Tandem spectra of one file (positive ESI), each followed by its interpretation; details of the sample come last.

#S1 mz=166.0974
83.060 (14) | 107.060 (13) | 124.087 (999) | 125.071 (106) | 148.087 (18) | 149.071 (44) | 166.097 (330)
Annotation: Likely formula C8H11N3O ([M+H]+, ion C8H12N3O+). Class: Organonitrogen compounds. Retention time: 12.8 min.
Structure candidates for C8H11N3O [M+H]+, most likely first: N-(4,6-dimethylpyrimidin-2-yl)acetamide, CC(=O)Nc1nc(C)cc(C)n1: 5%; N-(2,5-dimethylpyrimidin-4-yl)acetamide, CC(=O)Nc1nc(C)ncc1C (in silico): 5%; something else: 90%
Fragment ions: 124.087 C6H10N3+ (C2H2O lost); 125.071 C6H9N2O+ (C2H3N lost); 149.071 C8H9N2O+ (NH3 lost); 166.097 C8H12N3O+ precursor

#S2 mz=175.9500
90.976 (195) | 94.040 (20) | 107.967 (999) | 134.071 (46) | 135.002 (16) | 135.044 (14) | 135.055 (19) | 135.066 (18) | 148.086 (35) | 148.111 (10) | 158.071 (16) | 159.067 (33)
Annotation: No annotation. Retention time: 12.9 min.

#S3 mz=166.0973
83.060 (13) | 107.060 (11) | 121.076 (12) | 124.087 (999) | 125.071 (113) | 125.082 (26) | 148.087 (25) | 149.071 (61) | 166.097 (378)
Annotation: Likely formula C8H11N3O ([M+H]+, ion C8H12N3O+). Class: Organonitrogen compounds. Retention time: 13.0 min.
Structure candidates for C8H11N3O [M+H]+, most likely first: N-(4,6-dimethylpyrimidin-2-yl)acetamide, CC(=O)Nc1nc(C)cc(C)n1: 5%; N-(2,5-dimethylpyrimidin-4-yl)acetamide, CC(=O)Nc1nc(C)ncc1C (in silico): 5%; something else: 90%
Fragment ions: 124.087 C6H10N3+ (C2H2O lost); 125.071 C6H9N2O+ (C2H3N lost); 149.071 C8H9N2O+ (NH3 lost); 166.097 C8H12N3O+ precursor

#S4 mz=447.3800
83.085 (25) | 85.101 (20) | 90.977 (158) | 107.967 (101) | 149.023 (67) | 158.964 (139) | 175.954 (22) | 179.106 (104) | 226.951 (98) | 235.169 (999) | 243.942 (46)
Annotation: Unknown. Retention time: 13.0 min.

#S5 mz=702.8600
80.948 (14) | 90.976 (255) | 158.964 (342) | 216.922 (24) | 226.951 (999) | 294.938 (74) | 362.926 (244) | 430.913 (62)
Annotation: Unknown. Retention time: 13.1 min.

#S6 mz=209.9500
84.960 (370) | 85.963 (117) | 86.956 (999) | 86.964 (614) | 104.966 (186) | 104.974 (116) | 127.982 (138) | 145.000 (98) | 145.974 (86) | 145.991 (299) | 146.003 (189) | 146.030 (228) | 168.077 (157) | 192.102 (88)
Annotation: No confident match or formula. Retention time: 13.2 min.

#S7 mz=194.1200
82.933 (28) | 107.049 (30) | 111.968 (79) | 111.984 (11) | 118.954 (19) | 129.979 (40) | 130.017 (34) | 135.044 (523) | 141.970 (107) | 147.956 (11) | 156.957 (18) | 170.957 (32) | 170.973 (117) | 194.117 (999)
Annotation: The ion is C11H16NO2+. Retention time: 13.4 min.
Fragment ions: 107.049 C7H7O+ (C4H9NO lost); 135.044 C8H7O2+ (C3H9N lost); 194.117 C11H16NO2+ precursor

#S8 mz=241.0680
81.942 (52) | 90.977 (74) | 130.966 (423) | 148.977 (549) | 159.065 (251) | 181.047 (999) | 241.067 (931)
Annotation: triacetin, CC(=O)OCC(COC(C)=O)OC(C)=O or a close isomer (C9H14O6, [M+Na]+). Retention time: 13.9 min.
Structure candidates for C9H14O6 [M+Na]+, most likely first: triacetin, CC(=O)OCC(COC(C)=O)OC(C)=O: 44%; something else: 56%
Fragment ions: 159.065 C7H11O4+ (C2H3NaO2 lost); 181.047 C7H10NaO4+ (C2H4O2 lost); 241.067 C9H14NaO6+ precursor

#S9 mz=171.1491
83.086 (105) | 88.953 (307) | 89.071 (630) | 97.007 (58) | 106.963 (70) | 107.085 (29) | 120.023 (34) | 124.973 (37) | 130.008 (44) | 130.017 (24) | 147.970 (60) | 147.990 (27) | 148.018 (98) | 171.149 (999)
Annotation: Likely formula C9H18N2O ([M+H]+, ion C9H19N2O+). Retention time: 14.0 min.
Fragment ions: 83.086 C6H11+ (C3H8N2O lost); 89.071 C3H9N2O+ (C6H10 lost); 107.085 C8H11+ (CH8N2O lost); 171.149 C9H19N2O+ precursor

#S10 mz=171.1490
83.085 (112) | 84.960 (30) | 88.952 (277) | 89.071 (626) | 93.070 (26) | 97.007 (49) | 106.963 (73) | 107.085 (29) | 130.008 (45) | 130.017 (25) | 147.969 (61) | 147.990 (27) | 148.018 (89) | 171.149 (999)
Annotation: Likely formula C9H18N2O ([M+H]+, ion C9H19N2O+). Retention time: 14.1 min.
Fragment ions: 83.085 C6H11+ (C3H8N2O lost); 89.071 C3H9N2O+ (C6H10 lost); 93.070 C7H9+ (C2H10N2O lost); 107.085 C8H11+ (CH8N2O lost); 171.149 C9H19N2O+ precursor

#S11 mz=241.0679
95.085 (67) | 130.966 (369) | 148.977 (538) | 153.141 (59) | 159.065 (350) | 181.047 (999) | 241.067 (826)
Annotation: triacetin, CC(=O)OCC(COC(C)=O)OC(C)=O or a close isomer (C9H14O6, [M+Na]+). Retention time: 14.1 min.
Structure candidates for C9H14O6 [M+Na]+, most likely first: triacetin, CC(=O)OCC(COC(C)=O)OC(C)=O: 44%; something else: 56%
Fragment ions: 95.085 C7H11+; 159.065 C7H11O4+ (C2H3NaO2 lost); 181.047 C7H10NaO4+ (C2H4O2 lost); 241.067 C9H14NaO6+ precursor

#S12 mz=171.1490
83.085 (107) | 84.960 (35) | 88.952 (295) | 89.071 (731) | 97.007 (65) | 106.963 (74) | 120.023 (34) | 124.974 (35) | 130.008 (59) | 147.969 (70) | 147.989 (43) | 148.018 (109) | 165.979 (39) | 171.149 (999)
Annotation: Likely formula C9H18N2O ([M+H]+, ion C9H19N2O+). Retention time: 14.1 min.
Fragment ions: 83.085 C6H11+ (C3H8N2O lost); 89.071 C3H9N2O+ (C6H10 lost); 171.149 C9H19N2O+ precursor

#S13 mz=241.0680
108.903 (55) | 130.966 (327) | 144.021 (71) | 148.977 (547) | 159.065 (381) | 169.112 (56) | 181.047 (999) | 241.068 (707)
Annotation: triacetin, CC(=O)OCC(COC(C)=O)OC(C)=O or a close isomer (C9H14O6, [M+Na]+). Retention time: 14.1 min.
Structure candidates for C9H14O6 [M+Na]+, most likely first: triacetin, CC(=O)OCC(COC(C)=O)OC(C)=O: 44%; something else: 56%
Fragment ions: 159.065 C7H11O4+ (C2H3NaO2 lost); 181.047 C7H10NaO4+ (C2H4O2 lost); 241.068 C9H14NaO6+ precursor

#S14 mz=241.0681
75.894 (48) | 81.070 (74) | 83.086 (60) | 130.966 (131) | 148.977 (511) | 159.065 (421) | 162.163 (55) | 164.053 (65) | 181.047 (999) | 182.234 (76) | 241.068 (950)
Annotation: triacetin, CC(=O)OCC(COC(C)=O)OC(C)=O or a close isomer (C9H14O6, [M+Na]+). Class: Glycerolipids. Retention time: 14.2 min.
Structure candidates for C9H14O6 [M+Na]+, most likely first: triacetin, CC(=O)OCC(COC(C)=O)OC(C)=O: 44%; something else: 56%
Fragment ions: 81.070 C6H9+; 83.086 C6H11+; 159.065 C7H11O4+ (C2H3NaO2 lost); 181.047 C7H10NaO4+ (C2H4O2 lost); 241.068 C9H14NaO6+ precursor

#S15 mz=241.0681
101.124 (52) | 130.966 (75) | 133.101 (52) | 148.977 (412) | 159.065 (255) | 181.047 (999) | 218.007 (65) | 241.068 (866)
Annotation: triacetin, CC(=O)OCC(COC(C)=O)OC(C)=O or a close isomer (C9H14O6, [M+Na]+). Retention time: 14.3 min.
Structure candidates for C9H14O6 [M+Na]+, most likely first: triacetin, CC(=O)OCC(COC(C)=O)OC(C)=O: 44%; something else: 56%
Fragment ions: 159.065 C7H11O4+ (C2H3NaO2 lost); 181.047 C7H10NaO4+ (C2H4O2 lost); 241.068 C9H14NaO6+ precursor

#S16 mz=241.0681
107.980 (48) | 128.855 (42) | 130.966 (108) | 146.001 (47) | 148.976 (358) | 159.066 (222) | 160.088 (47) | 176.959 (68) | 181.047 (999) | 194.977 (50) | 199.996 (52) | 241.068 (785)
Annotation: triacetin, CC(=O)OCC(COC(C)=O)OC(C)=O or a close isomer (C9H14O6, [M+Na]+). Retention time: 14.4 min.
Structure candidates for C9H14O6 [M+Na]+, most likely first: triacetin, CC(=O)OCC(COC(C)=O)OC(C)=O: 44%; something else: 56%
Fragment ions: 159.066 C7H11O4+ (C2H3NaO2 lost); 181.047 C7H10NaO4+ (C2H4O2 lost); 241.068 C9H14NaO6+ precursor

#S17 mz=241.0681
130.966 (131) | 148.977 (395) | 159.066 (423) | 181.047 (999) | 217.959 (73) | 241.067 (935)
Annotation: triacetin, CC(=O)OCC(COC(C)=O)OC(C)=O or a close isomer (C9H14O6, [M+Na]+). Retention time: 14.6 min.
Structure candidates for C9H14O6 [M+Na]+, most likely first: triacetin, CC(=O)OCC(COC(C)=O)OC(C)=O: 44%; something else: 56%
Fragment ions: 159.066 C7H11O4+ (C2H3NaO2 lost); 181.047 C7H10NaO4+ (C2H4O2 lost); 241.067 C9H14NaO6+ precursor

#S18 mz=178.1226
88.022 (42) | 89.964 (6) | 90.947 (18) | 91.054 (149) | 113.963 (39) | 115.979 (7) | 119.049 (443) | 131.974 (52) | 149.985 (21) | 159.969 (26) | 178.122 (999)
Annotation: The ion is C11H16NO+. Retention time: 14.6 min.
Structure candidates for C11H16NO [M]+, most likely first: [(E)-2-(4-hydroxyphenyl)ethenyl]-trimethylazanium, C[N+](C)(C)C=Cc1ccc(O)cc1: 12%; trimethyl(phenacyl)azanium, C[N+](C)(C)CC(=O)c1ccccc1: 10%; trimethyl-(4-methylbenzoyl)azanium, Cc1ccc(C(=O)[N+](C)(C)C)cc1: 6%; (2-formylphenyl)methyl-trimethylazanium, C[N+](C)(C)Cc1ccccc1C=O: 5%; something else: 67%
Fragment ions: 91.054 C7H7+ (C4H9NO lost); 119.049 C8H7O+ (C3H9N lost); 178.122 C11H16NO+ precursor

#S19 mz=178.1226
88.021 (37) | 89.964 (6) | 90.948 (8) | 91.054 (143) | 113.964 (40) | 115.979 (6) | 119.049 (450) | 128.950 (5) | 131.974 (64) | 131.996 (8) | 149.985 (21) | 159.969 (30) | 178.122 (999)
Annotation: The ion is C11H16NO+. Retention time: 14.7 min.
Structure candidates for C11H16NO [M]+, most likely first: [(E)-2-(4-hydroxyphenyl)ethenyl]-trimethylazanium, C[N+](C)(C)C=Cc1ccc(O)cc1: 12%; trimethyl(phenacyl)azanium, C[N+](C)(C)CC(=O)c1ccccc1: 10%; trimethyl-(4-methylbenzoyl)azanium, Cc1ccc(C(=O)[N+](C)(C)C)cc1: 6%; (2-formylphenyl)methyl-trimethylazanium, C[N+](C)(C)Cc1ccccc1C=O: 5%; something else: 67%
Fragment ions: 91.054 C7H7+ (C4H9NO lost); 119.049 C8H7O+ (C3H9N lost); 178.122 C11H16NO+ precursor

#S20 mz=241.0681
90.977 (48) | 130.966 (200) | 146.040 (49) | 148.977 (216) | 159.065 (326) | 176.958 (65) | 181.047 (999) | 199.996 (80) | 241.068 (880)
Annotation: triacetin, CC(=O)OCC(COC(C)=O)OC(C)=O or a close isomer (C9H14O6, [M+Na]+). Class: Glycerolipids. Retention time: 14.8 min.
Structure candidates for C9H14O6 [M+Na]+, most likely first: triacetin, CC(=O)OCC(COC(C)=O)OC(C)=O: 44%; something else: 56%
Fragment ions: 159.065 C7H11O4+ (C2H3NaO2 lost); 181.047 C7H10NaO4+ (C2H4O2 lost); 241.068 C9H14NaO6+ precursor

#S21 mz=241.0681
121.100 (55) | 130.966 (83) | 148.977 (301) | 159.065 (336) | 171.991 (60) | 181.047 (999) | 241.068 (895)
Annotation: triacetin, CC(=O)OCC(COC(C)=O)OC(C)=O or a close isomer (C9H14O6, [M+Na]+). Retention time: 14.9 min.
Structure candidates for C9H14O6 [M+Na]+, most likely first: triacetin, CC(=O)OCC(COC(C)=O)OC(C)=O: 44%; something else: 56%
Fragment ions: 159.065 C7H11O4+ (C2H3NaO2 lost); 181.047 C7H10NaO4+ (C2H4O2 lost); 241.068 C9H14NaO6+ precursor

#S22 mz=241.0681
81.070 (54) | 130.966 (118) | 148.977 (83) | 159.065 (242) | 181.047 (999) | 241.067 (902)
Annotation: triacetin, CC(=O)OCC(COC(C)=O)OC(C)=O or a close isomer (C9H14O6, [M+Na]+). Retention time: 14.9 min.
Structure candidates for C9H14O6 [M+Na]+, most likely first: triacetin, CC(=O)OCC(COC(C)=O)OC(C)=O: 44%; something else: 56%
Fragment ions: 81.070 C6H9+; 159.065 C7H11O4+ (C2H3NaO2 lost); 181.047 C7H10NaO4+ (C2H4O2 lost); 241.067 C9H14NaO6+ precursor
